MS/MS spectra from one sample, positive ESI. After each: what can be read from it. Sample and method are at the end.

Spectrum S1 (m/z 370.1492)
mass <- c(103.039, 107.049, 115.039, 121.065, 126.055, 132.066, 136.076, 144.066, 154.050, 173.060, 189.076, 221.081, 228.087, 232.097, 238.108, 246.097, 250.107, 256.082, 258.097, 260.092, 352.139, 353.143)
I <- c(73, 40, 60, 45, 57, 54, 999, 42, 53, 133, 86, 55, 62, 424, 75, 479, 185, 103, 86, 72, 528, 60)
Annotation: The ion is C17H24NO8+. (p = 0.99). It comes off at 130 s.
Assigned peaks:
  352.139 C17H22NO7+ (H2O lost)
  260.092 C14H14NO4+
  258.097 C11H16NO6+
  256.082 C11H14NO6+
  250.107 C13H16NO4+
  246.097 C10H16NO6+
  238.108 C12H16NO4+
  232.097 C13H14NO3+
  228.087 C10H14NO5+
  221.081 C12H13O4+
  189.076 C8H13O5+
  173.060 C11H9O2+
  154.050 C7H8NO3+
  144.066 C6H10NO3+
  136.076 C8H10NO+
  132.066 C5H10NO3+
  126.055 C6H8NO2+
  121.065 C8H9O+
  115.039 C5H7O3+
  107.049 C7H7O+
  103.039 C4H7O3+

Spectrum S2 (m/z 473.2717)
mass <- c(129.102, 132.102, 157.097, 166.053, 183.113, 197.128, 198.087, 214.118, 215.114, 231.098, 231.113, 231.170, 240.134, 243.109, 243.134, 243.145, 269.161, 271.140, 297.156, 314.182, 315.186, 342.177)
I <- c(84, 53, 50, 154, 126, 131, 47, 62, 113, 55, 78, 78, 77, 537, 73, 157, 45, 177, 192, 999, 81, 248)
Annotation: Likely formula C20H36N6O7 ([M+H]+, ion C20H37N6O7+). (p = 0.98). It comes off at 121 s.
Assigned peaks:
  342.177 C14H24N5O5+
  314.182 C13H24N5O4+
  297.156 C13H21N4O4+
  271.140 C11H19N4O4+
  243.145 C10H19N4O3+
  243.134 C11H19N2O4+
  243.109 C9H15N4O4+
  240.134 C11H18N3O3+
  231.170 C11H23N2O3+
  231.113 C13H15N2O2+
  231.098 C9H15N2O5+
  215.114 C8H15N4O3+
  214.118 C9H16N3O3+
  198.087 C8H12N3O3+
  197.128 C10H17N2O2+
  183.113 C9H15N2O2+
  166.053 C11H6N2+•
  157.097 C7H13N2O2+
  132.102 C6H14NO2+
  129.102 C6H13N2O+

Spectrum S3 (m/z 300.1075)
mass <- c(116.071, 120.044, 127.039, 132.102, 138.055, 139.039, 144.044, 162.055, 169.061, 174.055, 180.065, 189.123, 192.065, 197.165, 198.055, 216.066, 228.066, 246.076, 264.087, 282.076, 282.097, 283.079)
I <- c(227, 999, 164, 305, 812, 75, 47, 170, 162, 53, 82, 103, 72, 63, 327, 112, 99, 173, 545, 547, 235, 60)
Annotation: Likely formula C13H17NO7 ([M+H]+, ion C13H18NO7+). (p = 0.96). It comes off at 121 s.
Chance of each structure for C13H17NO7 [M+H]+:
  10% O=C(O)c1ccccc1NC1OC(CO)C(O)C(O)C1O
  6% anthraniloyl-O-glucose, Nc1ccccc1C(=O)OC1OC(CO)C(O)C(O)C1O
  84% not listed
Assigned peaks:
  282.097 C13H16NO6+ (H2O lost)
  264.087 C13H14NO5+ (2 H2O lost)
  246.076 C13H12NO4+ (3 H2O lost)
  228.066 C13H10NO3+ (H8O4 lost)
  216.066 C12H10NO3+ (CH8O4 lost)
  198.055 C12H8NO2+
  192.065 C10H10NO3+
  180.065 C9H10NO3+
  174.055 C10H8NO2+
  162.055 C9H8NO2+
  144.044 C9H6NO+
  139.039 C7H7O3+
  138.055 C7H8NO2+
  132.102 C6H14NO2+
  127.039 C6H7O3+
  120.044 C7H6NO+
  116.071 C5H10NO2+

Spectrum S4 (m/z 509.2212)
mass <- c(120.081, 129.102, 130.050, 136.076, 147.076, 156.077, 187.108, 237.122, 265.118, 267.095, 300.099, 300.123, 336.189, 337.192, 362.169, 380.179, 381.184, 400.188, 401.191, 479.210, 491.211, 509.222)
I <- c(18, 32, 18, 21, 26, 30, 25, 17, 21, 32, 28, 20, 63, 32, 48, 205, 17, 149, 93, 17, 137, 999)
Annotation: Likely formula C21H34N4O9 ([M+Na]+, ion C21H34N4NaO9+). (p = 0.98). It comes off at 135 s.
Assigned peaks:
  509.222 C21H34N4NaO9+ precursor
  491.211 C21H32N4NaO8+ (H2O lost)
  479.210 C20H32N4NaO8+ (CH2O lost)
  380.179 C16H27N3NaO6+
  362.169 C16H25N3NaO5+
  336.189 C15H27N3NaO4+
  267.095 C10H16N2NaO5+
  265.118 C13H17N2O4+
  237.122 C10H18N2NaO3+
  187.108 C8H15N2O3+
  156.077 C6H10N3O2+
  147.076 C5H11N2O3+
  136.076 C8H10NO+
  130.050 C5H8NO3+
  129.102 C6H13N2O+
  120.081 C8H10N+

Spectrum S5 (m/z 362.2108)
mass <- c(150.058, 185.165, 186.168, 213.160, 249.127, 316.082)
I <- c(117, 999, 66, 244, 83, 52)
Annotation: Likely formula C16H31N3O4S ([M+H]+, ion C16H32N3O4S+). Likely class: Polypeptides. (p = 0.99). It comes off at 138 s.
Assigned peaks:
  249.127 C10H21N2O3S+
  213.160 C11H21N2O2+
  185.165 C10H21N2O+
  150.058 C5H12NO2S+

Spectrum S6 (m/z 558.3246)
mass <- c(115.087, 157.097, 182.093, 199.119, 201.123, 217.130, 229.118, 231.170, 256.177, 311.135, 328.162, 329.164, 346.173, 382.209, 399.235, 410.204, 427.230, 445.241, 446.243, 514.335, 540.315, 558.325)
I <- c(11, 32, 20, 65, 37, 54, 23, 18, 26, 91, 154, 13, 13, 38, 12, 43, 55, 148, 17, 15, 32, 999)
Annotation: Likely formula C24H43N7O8 ([M+H]+, ion C24H44N7O8+). (p = 0.99). It comes off at 152 s.
Assigned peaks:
  558.325 C24H44N7O8+ precursor
  540.315 C24H42N7O7+ (H2O lost)
  514.335 C23H44N7O6+ (CO2 lost)
  445.241 C18H33N6O7+
  427.230 C18H31N6O6+
  410.204 C18H28N5O6+
  399.235 C17H31N6O5+
  382.209 C17H28N5O5+
  346.173 C13H24N5O6+
  328.162 C13H22N5O5+
  311.135 C13H19N4O5+
  256.177 C11H22N5O2+
  231.170 C11H23N2O3+
  229.118 C10H17N2O4+
  217.130 C8H17N4O3+
  201.123 C9H17N2O3+
  199.119 C8H15N4O2+
  182.093 C8H12N3O2+
  157.097 C7H13N2O2+
  115.087 C5H11N2O+

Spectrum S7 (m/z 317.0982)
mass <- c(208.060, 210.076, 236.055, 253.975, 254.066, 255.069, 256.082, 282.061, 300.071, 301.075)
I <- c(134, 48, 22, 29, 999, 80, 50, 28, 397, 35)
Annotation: The ion is C12H17N2O8+. (p = 0.98). It comes off at 139 s.
Assigned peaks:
  300.071 C12H14NO8+ (NH3 lost)
  256.082 C11H14NO6+ (CH3NO2 lost)
  254.066 C11H12NO6+ (CH5NO2 lost)
  210.076 C10H12NO4+
  208.060 C10H10NO4+

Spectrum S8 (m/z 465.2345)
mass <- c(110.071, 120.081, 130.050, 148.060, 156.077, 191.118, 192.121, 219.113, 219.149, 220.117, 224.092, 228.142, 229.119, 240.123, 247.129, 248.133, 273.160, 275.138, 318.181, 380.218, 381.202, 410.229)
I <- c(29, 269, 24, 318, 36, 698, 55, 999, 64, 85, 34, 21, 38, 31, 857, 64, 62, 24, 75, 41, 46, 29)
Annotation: Likely formula C22H32N4O7 ([M+H]+, ion C22H33N4O7+). Likely class: Polypeptides. (p = 1.00). It comes off at 120 s.
Chance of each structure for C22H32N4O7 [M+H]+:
  12% CC(N)C(=O)NC(Cc1ccccc1)C(=O)NC(C(=O)NC(CCC(=O)O)C(=O)O)C(C)C (in silico)
  88% not listed
Assigned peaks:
  381.202 C19H29N2O6+ (C3H4N2O lost)
  380.218 C19H30N3O5+ (C3H3NO2 lost)
  318.181 C17H24N3O3+
  273.160 C16H21N2O2+
  247.129 C10H19N2O5+
  219.149 C13H19N2O+
  219.113 C12H15N2O2+
  191.118 C11H15N2O+
  148.060 C5H10NO4+
  120.081 C8H10N+

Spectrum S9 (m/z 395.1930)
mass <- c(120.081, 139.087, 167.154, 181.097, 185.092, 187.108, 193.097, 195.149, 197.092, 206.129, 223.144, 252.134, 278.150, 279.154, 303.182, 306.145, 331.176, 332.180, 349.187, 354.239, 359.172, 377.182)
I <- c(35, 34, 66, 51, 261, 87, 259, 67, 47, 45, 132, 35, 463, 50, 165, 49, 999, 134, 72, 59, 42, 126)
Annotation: Likely formula C18H26N4O6 ([M+H]+, ion C18H27N4O6+). (p = 0.95). It comes off at 162 s.
Assigned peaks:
  377.182 C18H25N4O5+ (H2O lost)
  359.172 C18H23N4O4+ (2 H2O lost)
  349.187 C17H25N4O4+ (CH2O2 lost)
  331.176 C17H23N4O3+ (CH2O2 + H2O lost)
  306.145 C15H20N3O4+ (C3H7NO2 lost)
  278.150 C14H20N3O3+
  223.144 C12H19N2O2+
  206.129 C11H16N3O+
  197.092 C9H13N2O3+
  195.149 C11H19N2O+
  193.097 C10H13N2O2+
  187.108 C8H15N2O3+
  185.092 C8H13N2O3+
  181.097 C9H13N2O2+
  167.154 C10H19N2+

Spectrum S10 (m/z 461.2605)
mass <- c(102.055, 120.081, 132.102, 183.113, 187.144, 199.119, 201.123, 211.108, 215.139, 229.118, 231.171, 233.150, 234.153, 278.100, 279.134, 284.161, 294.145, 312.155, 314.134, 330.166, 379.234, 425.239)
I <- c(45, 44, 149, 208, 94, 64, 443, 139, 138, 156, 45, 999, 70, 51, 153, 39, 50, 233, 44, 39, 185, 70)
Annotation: Likely formula C20H36N4O8 ([M+H]+, ion C20H37N4O8+). (p = 1.00). It comes off at 142 s.
Assigned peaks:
  425.239 C20H33N4O6+ (2 H2O lost)
  312.155 C14H22N3O5+
  233.150 C10H21N2O4+
  231.171 C11H23N2O3+
  229.118 C10H17N2O4+
  215.139 C10H19N2O3+
  211.108 C10H15N2O3+
  201.123 C9H17N2O3+
  199.119 C8H15N4O2+
  187.144 C9H19N2O2+
  183.113 C9H15N2O2+
  132.102 C6H14NO2+
  120.081 C8H10N+
  102.055 C4H8NO2+

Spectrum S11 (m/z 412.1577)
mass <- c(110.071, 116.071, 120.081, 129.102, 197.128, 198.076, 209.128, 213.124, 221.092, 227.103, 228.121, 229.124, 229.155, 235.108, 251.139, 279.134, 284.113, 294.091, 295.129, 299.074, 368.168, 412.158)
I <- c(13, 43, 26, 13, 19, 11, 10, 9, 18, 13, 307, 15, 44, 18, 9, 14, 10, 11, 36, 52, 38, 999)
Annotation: Likely formula C17H27NO9 ([M+Na]+, ion C17H27NNaO9+). Likely class: Carboxylic acids and derivatives. This ion alone may not settle the call. (p = 0.91). It comes off at 158 s.
Assigned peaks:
  412.158 C17H27NNaO9+ precursor
  368.168 C16H27NNaO7+ (CO2 lost)
  299.074 C11H16NaO8+
  228.121 C9H19NNaO4+
  120.081 C8H10N+
  116.071 C5H10NO2+

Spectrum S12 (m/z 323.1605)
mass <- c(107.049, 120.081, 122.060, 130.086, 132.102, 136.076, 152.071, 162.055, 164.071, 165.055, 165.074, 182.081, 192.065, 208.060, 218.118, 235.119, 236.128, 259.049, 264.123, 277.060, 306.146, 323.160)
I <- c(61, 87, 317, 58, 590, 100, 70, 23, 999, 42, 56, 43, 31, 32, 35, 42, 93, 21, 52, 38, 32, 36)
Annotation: Likely formula C16H22N2O5 ([M+H]+, ion C16H23N2O5+). Likely class: Carboxylic acids and derivatives. (p = 0.99). It comes off at 167 s.
Assigned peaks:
  323.160 C16H23N2O5+ precursor
  264.123 C14H18NO4+ (C2H5NO lost)
  236.128 C13H18NO3+ (C3H5NO2 lost)
  182.081 C9H12NO3+
  165.055 C9H9O3+
  164.071 C9H10NO2+
  152.071 C8H10NO2+
  136.076 C8H10NO+
  132.102 C6H14NO2+
  130.086 C6H12NO2+
  122.060 C7H8NO+
  120.081 C8H10N+
  107.049 C7H7O+

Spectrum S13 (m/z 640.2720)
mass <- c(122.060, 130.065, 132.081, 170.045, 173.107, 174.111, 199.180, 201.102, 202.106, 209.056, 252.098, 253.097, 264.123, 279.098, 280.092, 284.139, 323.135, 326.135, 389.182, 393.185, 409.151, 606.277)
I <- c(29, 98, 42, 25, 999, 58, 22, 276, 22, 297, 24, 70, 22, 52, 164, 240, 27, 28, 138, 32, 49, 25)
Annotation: The ion is C30H38N7O9+. (p = 0.95). It comes off at 171 s.
Assigned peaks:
  284.139 C16H18N3O2+
  280.092 C10H12N6O4+•
  279.098 C13H15N2O5+
  253.097 C15H13N2O2+
  209.056 C9H9N2O4+
  201.102 C12H13N2O+
  173.107 C11H13N2+
  132.081 C9H10N+
  130.065 C9H8N+

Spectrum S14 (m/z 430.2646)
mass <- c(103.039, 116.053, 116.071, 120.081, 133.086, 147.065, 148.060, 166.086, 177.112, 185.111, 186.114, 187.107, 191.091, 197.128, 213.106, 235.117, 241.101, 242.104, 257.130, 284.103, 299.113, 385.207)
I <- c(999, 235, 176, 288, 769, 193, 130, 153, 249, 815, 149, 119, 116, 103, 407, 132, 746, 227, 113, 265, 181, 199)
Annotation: The ion is C18H40NO10+. (p = 0.91). It comes off at 137 s.
Assigned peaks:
  385.207 C16H33O10+ (C2H7N lost)
  235.117 C10H19O6+
  191.091 C8H15O5+
  177.112 C8H17O4+
  166.086 C9H12NO2+
  147.065 C6H11O4+
  133.086 C6H13O3+
  103.039 C4H7O3+

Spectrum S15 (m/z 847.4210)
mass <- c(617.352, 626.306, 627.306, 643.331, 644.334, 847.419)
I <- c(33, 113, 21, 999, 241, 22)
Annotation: Unassigned. It comes off at 152 s.

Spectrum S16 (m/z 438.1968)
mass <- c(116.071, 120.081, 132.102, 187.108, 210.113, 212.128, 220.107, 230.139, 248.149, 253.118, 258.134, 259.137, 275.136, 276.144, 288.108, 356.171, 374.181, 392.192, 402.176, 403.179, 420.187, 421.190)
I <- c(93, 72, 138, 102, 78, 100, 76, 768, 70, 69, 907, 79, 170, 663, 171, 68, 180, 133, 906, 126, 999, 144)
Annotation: The ion is C18H32NO11+. (p = 1.00). It comes off at 148 s.
Assigned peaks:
  420.187 C18H30NO10+ (H2O lost)
  402.176 C18H28NO9+ (2 H2O lost)
  392.192 C17H30NO9+ (CH2O2 lost)
  374.181 C17H28NO8+ (CH2O2 + H2O lost)
  356.171 C17H26NO7+ (CH6O4 lost)
  288.108 C12H18NO7+
  276.144 C12H22NO6+
  258.134 C12H20NO5+
  248.149 C11H22NO5+
  230.139 C11H20NO4+
  212.128 C11H18NO3+
  210.113 C11H16NO3+
  132.102 C6H14NO2+
  120.081 C8H10N+
  116.071 C5H10NO2+

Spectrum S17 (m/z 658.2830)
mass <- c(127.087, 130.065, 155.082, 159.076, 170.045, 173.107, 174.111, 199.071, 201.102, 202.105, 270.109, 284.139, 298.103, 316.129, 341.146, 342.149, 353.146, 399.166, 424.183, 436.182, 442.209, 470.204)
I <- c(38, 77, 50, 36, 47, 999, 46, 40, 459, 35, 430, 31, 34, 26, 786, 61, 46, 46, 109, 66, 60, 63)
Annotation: Likely formula C30H39N7O10 ([M+H]+, ion C30H40N7O10+). (p = 0.97). It comes off at 155 s.
Assigned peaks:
  436.182 C19H26N5O7+
  424.183 C18H26N5O7+
  353.146 C15H21N4O6+
  270.109 C11H16N3O5+
  201.102 C12H13N2O+
  199.071 C8H11N2O4+
  173.107 C11H13N2+
  170.045 C7H8NO4+
  155.082 C7H11N2O2+
  130.065 C9H8N+

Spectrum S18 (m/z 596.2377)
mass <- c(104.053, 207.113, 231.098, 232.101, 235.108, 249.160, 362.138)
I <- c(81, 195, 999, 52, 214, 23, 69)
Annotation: Likely formula C26H37N5O9S ([M+H]+, ion C26H38N5O9S+). (p = 0.99). It comes off at 156 s.
Assigned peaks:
  362.138 C14H24N3O6S+
  235.108 C12H15N2O3+
  231.098 C9H15N2O5+
  207.113 C11H15N2O2+
  104.053 C4H10NS+

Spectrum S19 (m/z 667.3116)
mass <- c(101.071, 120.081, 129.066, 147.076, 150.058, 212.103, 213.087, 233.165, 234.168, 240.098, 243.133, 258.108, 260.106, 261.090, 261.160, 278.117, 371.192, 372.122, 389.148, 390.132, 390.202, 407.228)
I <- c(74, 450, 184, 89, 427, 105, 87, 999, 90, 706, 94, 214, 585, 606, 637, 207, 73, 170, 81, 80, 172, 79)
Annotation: Likely formula C30H46N6O9S ([M+H]+, ion C30H47N6O9S+). Likely class: Carboxylic acids and derivatives. (p = 1.00). It comes off at 172 s.
Assigned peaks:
  389.148 C15H25N4O6S+
  372.122 C15H22N3O6S+
  371.192 C16H27N4O6+
  278.117 C10H20N3O4S+
  261.160 C15H21N2O2+
  258.108 C10H16N3O5+
  243.133 C11H19N2O4+
  240.098 C10H14N3O4+
  233.165 C14H21N2O+
  213.087 C9H13N2O4+
  212.103 C9H14N3O3+
  150.058 C5H12NO2S+
  147.076 C5H11N2O3+
  129.066 C5H9N2O2+
  120.081 C8H10N+
  101.071 C4H9N2O+

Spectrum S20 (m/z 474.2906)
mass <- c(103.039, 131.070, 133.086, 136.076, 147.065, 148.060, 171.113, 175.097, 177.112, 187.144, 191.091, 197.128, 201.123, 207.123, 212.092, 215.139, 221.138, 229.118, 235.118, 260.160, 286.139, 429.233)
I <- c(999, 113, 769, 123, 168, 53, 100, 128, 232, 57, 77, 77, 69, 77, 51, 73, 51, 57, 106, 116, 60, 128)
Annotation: Likely formula C20H40O11 ([M+NH4]+, ion C20H44NO11+). (p = 0.95). It comes off at 147 s.
Assigned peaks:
  429.233 C18H37O11+ (C2H7N lost)
  235.118 C10H19O6+
  221.138 C10H21O5+
  212.092 C10H14NO4+
  207.123 C9H19O5+
  191.091 C8H15O5+
  177.112 C8H17O4+
  175.097 C8H15O4+
  147.065 C6H11O4+
  133.086 C6H13O3+
  131.070 C6H11O3+
  103.039 C4H7O3+

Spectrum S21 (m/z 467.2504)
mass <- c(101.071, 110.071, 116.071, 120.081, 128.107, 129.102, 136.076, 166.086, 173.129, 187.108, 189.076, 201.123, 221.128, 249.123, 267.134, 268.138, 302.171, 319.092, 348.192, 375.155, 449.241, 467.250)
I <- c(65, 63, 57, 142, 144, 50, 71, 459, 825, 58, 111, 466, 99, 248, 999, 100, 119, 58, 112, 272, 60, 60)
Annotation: Likely formula C22H34N4O7 ([M+H]+, ion C22H35N4O7+). Likely class: Polypeptides. (p = 0.98). It comes off at 152 s.
Assigned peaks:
  467.250 C22H35N4O7+ precursor
  449.241 C22H33N4O6+ (H2O lost)
  375.155 C19H23N2O6+ (C3H12N2O lost)
  348.192 C18H26N3O4+
  302.171 C13H24N3O5+
  267.134 C13H19N2O4+
  249.123 C13H17N2O3+
  221.128 C12H17N2O2+
  201.123 C9H17N2O3+
  189.076 C8H13O5+
  187.108 C8H15N2O3+
  173.129 C8H17N2O2+
  166.086 C9H12NO2+
  136.076 C8H10NO+
  129.102 C6H13N2O+
  128.107 C7H14NO+
  120.081 C8H10N+
  116.071 C5H10NO2+
  110.071 C5H8N3+
  101.071 C4H9N2O+

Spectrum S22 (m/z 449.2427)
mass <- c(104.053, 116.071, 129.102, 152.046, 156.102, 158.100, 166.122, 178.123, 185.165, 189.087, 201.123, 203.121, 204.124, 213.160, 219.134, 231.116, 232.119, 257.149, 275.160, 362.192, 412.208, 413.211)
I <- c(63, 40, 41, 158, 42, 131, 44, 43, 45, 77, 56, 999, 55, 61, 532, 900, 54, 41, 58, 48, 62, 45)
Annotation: Likely formula C19H36N4O6S ([M+H]+, ion C19H37N4O6S+). (p = 0.99). It comes off at 121 s.
Assigned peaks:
  275.160 C12H23N2O5+
  257.149 C12H21N2O4+
  219.134 C9H19N2O4+
  213.160 C11H21N2O2+
  203.121 C9H19N2OS+
  201.123 C9H17N2O3+
  189.087 C7H13N2O4+
  185.165 C10H21N2O+
  178.123 C11H16NO+
  166.122 C10H16NO+
  158.100 C8H16NS+
  156.102 C8H14NO2+
  152.046 C6H6N3O2+
  129.102 C6H13N2O+
  104.053 C4H10NS+

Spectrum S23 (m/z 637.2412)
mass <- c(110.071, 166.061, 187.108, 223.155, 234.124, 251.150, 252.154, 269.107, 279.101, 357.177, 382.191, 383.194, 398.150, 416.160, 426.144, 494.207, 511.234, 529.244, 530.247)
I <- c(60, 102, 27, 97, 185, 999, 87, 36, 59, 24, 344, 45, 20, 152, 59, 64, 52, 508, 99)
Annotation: No confident match or formula. It comes off at 139 s.

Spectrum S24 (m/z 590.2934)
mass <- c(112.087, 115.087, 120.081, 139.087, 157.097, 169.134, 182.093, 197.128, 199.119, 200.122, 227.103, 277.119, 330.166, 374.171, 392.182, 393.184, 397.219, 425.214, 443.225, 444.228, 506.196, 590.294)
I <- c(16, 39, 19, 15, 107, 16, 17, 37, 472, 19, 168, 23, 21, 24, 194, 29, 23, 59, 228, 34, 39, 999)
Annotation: Likely formula C27H39N7O8 ([M+H]+, ion C27H40N7O8+). (p = 0.99). It comes off at 151 s.
Chance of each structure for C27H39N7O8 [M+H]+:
  10% CC(=O)NC(CCCNC(=N)N)C(=O)N1CCCC1C(=O)NC(CCC(=O)O)C(=O)NC(Cc1ccccc1)C(=O)O (in silico)
  90% not listed
Assigned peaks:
  590.294 C27H40N7O8+ precursor
  443.225 C18H31N6O7+
  425.214 C18H29N6O6+
  397.219 C17H29N6O5+
  392.182 C19H26N3O6+
  374.171 C19H24N3O5+
  277.119 C14H17N2O4+
  227.103 C10H15N2O4+
  199.119 C8H15N4O2+
  197.128 C10H17N2O2+
  157.097 C7H13N2O2+
  120.081 C8H10N+
  115.087 C5H11N2O+

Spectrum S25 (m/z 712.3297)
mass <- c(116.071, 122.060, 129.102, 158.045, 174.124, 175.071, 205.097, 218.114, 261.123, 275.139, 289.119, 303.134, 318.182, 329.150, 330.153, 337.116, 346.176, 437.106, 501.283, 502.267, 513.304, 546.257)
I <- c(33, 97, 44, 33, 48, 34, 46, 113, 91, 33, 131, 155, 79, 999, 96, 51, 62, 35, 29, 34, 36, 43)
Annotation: No annotation. It comes off at 151 s.

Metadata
Organism or sample type: Tumebacillus sp. BK434
Acquired on: Q Exactive
Study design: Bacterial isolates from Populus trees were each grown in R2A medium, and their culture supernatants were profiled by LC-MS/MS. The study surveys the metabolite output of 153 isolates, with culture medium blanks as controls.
Strain: Tumebacillus sp. BK434
Method: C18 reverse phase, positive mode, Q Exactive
Medium: R2A
Material: culture supernatant
Extract: methanol-water (1:1)
Dataset: Populus trees 153 microbial isolates
